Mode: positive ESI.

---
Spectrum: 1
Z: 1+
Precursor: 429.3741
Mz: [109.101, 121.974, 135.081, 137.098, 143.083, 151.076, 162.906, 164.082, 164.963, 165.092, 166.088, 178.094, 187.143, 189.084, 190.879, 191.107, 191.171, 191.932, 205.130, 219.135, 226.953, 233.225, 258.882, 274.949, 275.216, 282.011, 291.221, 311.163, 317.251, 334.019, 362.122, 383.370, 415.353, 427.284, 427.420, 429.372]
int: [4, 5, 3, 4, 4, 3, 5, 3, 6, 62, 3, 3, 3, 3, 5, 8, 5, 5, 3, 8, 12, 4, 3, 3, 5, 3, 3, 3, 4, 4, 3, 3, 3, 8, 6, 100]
annotation: ["C8H13+", null, "C9H11O+", null, null, "C9H11O2+", null, null, null, "C10H13O2+", null, null, null, null, null, "C12H15O2+", null, null, null, null, null, "C17H29+", null, null, null, null, null, null, null, null, null, "C28H47+ (CH2O2 lost)", null, null, null, "precursor"]
Composition C29H49O2+; not identified further. It comes off at 13.5 min.

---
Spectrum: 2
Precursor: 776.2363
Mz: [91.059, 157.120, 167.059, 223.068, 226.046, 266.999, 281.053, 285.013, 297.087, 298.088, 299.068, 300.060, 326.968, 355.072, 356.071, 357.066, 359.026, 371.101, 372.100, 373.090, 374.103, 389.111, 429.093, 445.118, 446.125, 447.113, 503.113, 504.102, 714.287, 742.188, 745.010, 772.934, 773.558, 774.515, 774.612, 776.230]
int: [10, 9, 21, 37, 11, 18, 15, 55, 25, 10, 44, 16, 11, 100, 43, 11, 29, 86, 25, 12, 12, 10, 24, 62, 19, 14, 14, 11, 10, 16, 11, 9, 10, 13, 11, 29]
Not annotated. It comes off at 12.8 min.

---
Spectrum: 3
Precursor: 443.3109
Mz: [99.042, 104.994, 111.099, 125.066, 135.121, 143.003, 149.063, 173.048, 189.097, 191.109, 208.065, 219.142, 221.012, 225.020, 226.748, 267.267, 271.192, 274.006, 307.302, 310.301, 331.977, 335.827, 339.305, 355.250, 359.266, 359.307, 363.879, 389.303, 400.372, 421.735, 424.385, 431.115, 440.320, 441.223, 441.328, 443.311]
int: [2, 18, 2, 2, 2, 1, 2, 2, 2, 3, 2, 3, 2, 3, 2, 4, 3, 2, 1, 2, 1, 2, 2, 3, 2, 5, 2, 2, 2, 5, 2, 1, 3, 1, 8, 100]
No confident match or formula. It comes off at 12.5 min.

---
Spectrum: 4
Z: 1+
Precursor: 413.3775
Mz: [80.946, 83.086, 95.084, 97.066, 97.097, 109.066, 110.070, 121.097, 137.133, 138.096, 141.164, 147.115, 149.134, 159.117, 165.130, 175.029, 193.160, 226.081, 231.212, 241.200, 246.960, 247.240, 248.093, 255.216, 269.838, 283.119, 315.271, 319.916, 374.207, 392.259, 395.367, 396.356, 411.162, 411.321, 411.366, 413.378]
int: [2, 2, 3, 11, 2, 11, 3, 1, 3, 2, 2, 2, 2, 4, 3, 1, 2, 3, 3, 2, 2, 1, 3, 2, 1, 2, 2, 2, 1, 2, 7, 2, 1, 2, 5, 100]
annotation: [null, "C6H11+", null, "C6H9O+", null, "C7H9O+", null, null, "C10H17+", null, "C10H21+", null, "C11H17+", "C12H15+", null, null, "C13H21O+", null, "C17H27+", null, null, null, null, null, null, null, "C22H35O+ (C7H14 lost)", null, null, null, "C29H47+ (H2O lost)", null, null, null, null, "precursor"]
Composition C29H49O+; not identified further. It comes off at 13.6 min.

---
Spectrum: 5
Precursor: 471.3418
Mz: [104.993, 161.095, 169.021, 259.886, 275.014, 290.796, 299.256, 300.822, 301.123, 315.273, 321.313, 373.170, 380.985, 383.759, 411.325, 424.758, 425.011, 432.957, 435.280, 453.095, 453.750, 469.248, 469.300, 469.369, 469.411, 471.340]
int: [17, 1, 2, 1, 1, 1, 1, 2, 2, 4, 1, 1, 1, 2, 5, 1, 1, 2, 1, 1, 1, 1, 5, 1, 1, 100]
Unassigned. It comes off at 13.2 min.

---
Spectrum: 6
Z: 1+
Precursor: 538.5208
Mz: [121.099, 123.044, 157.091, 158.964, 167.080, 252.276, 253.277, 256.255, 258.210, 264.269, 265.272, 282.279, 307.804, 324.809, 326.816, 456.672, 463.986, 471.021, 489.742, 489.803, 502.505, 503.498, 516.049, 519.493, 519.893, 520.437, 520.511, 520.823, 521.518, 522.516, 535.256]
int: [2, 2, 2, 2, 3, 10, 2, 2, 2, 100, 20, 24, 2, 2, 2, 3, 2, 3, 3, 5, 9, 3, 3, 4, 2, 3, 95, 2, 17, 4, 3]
annotation: [null, null, null, null, null, null, null, null, null, "C18H34N+", null, "C18H36NO+", null, null, null, null, null, null, null, null, null, null, null, null, null, null, "C34H66NO2+ (H2O lost)", null, null, null, null]
Level 3: Cer 18:1;O2/16:0 | C34H67NO3 | [M+H]+. It comes off at 13.8 min.

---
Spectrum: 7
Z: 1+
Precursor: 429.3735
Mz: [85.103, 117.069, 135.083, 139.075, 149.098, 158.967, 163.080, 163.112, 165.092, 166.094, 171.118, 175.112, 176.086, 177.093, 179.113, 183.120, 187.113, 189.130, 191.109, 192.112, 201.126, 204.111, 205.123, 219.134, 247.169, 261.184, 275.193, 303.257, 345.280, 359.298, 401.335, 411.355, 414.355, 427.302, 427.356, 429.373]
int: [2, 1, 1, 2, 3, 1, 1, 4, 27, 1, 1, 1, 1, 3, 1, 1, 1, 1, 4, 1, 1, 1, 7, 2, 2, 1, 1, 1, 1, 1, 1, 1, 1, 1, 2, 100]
annotation: [null, null, null, "C8H11O2+", null, null, null, "C11H15O+", "C10H13O2+", null, null, null, null, "C11H13O2+", null, null, null, null, "C12H15O2+", null, null, null, "C13H17O2+", null, "C16H23O2+", null, null, null, "C23H37O2+ (C6H12 lost)", null, null, null, null, null, null, "precursor"]
Composition C29H49O2+; not identified further. Class: Prenol lipids. It comes off at 12.7 min.
Ranked candidates for C29H48O2 [M+H]+: 0.26 Cc1c(C)c2c(c(C)c1O)CCC(C)(C=CCC(C)CCCC(C)CCCC(C)C)O2; 0.74 not listed

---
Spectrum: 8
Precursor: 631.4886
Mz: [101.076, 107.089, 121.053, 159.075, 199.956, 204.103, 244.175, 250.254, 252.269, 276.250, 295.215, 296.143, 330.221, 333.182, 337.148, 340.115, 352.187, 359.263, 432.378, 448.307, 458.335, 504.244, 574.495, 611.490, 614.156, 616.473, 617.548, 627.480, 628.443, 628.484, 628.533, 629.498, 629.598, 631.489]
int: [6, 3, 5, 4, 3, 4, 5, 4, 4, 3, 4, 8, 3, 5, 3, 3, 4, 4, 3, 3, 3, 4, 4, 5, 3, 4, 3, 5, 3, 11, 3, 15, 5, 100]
Not annotated. It comes off at 12.9 min.

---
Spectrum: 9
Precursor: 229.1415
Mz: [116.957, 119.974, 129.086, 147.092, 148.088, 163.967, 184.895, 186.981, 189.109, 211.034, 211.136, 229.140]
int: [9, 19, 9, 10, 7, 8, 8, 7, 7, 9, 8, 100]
No confident match or formula. It comes off at 12.9 min.

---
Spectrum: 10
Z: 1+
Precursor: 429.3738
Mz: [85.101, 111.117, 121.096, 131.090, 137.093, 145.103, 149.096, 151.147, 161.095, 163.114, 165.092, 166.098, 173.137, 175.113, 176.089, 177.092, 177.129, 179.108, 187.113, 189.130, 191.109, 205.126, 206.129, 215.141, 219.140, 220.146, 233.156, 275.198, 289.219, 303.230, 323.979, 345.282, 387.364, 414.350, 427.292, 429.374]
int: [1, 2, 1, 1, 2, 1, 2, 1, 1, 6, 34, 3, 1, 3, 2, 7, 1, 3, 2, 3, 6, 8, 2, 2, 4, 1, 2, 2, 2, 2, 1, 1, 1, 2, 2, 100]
annotation: ["C6H13+", "C8H15+", null, null, null, null, "C10H13O+", null, null, null, "C10H13O2+", null, null, "C12H15O+", null, "C11H13O2+", "C12H17O+", "C11H15O2+", "C13H15O+", null, null, null, null, null, "C14H19O2+", null, "C15H21O2+", null, "C19H29O2+", "C20H31O2+", null, null, null, null, null, "precursor"]
Composition C29H49O2+; not identified further. Class: Prenol lipids. It comes off at 12.7 min.
Ranked candidates for C29H48O2 [M+H]+: 0.26 Cc1c(C)c2c(c(C)c1O)CCC(C)(C=CCC(C)CCCC(C)CCCC(C)C)O2; 0.74 not listed

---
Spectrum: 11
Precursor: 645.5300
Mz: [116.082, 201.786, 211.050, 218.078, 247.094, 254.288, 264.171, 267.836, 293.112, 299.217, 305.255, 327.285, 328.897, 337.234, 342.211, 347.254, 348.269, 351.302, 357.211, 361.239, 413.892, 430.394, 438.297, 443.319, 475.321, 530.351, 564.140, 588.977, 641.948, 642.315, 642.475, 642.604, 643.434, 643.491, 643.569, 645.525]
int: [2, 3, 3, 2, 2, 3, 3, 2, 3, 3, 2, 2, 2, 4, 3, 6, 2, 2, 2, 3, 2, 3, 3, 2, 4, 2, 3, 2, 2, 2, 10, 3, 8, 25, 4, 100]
Unassigned. It comes off at 12.5 min.

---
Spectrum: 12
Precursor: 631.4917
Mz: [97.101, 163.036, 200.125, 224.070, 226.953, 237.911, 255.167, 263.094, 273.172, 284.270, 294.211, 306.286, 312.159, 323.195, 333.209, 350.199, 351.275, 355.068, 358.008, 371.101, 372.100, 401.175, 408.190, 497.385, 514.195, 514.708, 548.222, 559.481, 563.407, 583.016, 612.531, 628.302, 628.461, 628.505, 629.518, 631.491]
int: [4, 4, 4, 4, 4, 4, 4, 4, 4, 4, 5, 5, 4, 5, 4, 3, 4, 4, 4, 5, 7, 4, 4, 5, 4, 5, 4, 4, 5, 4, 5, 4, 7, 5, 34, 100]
No annotation. It comes off at 12.9 min.

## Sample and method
Sample origin: Mus musculus
Acquired on: maXis
Sample metadata: health: FVB, CD8ko; strain: FVB; antibiotics: none; extract: ethanol-water (9:1); treatment: normal chow diet; material: feces; genotype: Cd8a knockout; time: 2-4 months; method: reverse phase C18, ESI positive, maXis Impact HD
Study: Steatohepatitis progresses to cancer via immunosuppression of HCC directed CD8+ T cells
